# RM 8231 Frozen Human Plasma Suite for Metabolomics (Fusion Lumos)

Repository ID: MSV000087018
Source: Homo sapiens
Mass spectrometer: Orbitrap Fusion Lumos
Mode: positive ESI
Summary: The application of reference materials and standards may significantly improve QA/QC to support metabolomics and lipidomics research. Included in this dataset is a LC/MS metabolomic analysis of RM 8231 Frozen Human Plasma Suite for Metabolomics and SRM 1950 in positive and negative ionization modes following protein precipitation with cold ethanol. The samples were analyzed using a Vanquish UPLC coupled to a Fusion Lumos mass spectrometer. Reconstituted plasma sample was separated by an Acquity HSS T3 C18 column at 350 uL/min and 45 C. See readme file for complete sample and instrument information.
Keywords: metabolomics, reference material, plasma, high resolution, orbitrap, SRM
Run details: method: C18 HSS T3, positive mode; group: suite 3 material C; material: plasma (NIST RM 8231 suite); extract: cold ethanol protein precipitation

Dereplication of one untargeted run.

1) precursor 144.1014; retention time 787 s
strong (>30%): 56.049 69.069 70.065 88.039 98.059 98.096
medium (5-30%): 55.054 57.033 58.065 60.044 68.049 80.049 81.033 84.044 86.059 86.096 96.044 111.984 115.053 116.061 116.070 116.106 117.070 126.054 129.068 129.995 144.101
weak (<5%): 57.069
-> Ion formula C7H14NO2+; adduct and structure open.
Annotated peaks: m/z 55.054 C4H7+ loss of C3H7NO2; m/z 56.049 C3H6N+ loss of C4H8O2; m/z 57.033 C3H5O+ loss of C4H9NO; m/z 57.069 C4H9+ loss of C3H5NO2; m/z 58.065 C3H8N+ loss of C4H6O2; m/z 60.044 C2H6NO+ loss of C5H8O; m/z 68.049 C4H6N+ loss of C3H8O2; m/z 69.069 C5H9+ loss of C2H5NO2; m/z 70.065 C4H8N+ loss of C3H6O2; m/z 80.049 C5H6N+ loss of C2H8O2; m/z 81.033 C5H5O+ loss of C2H9NO; m/z 84.044 C4H6NO+ loss of C3H8O; m/z 86.059 C4H8NO+ loss of C3H6O; m/z 86.096 C5H12N+ loss of C2H2O2; m/z 88.039 C3H6NO2+ loss of C4H8; m/z 96.044 C5H6NO+ loss of C2H8O; m/z 98.059 C5H8NO+ loss of C2H6O; m/z 98.096 C6H12N+ loss of CH2O2; m/z 116.070 C5H10NO2+ loss of C2H4; m/z 116.106 C6H14NO+ loss of CO; m/z 144.101 precursor

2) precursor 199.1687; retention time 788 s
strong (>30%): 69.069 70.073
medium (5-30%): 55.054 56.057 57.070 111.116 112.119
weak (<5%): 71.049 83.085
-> Ion formula C12H23O2+; adduct and structure open.
Annotated peaks: m/z 55.054 C4H7+; m/z 57.070 C4H9+; m/z 69.069 C5H9+; m/z 111.116 C8H15+ loss of C4H8O2

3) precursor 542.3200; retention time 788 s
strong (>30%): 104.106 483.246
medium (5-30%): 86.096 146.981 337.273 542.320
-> Likely formula C26H50NO7P ([M+Na]+, ion C26H50NNaO7P+).
Annotated peaks: m/z 86.096 C5H12N+; m/z 104.106 C5H14NO+; m/z 146.981 C2H5NaO4P+; m/z 483.246 C23H41NaO7P+ loss of C3H9N; m/z 542.320 precursor
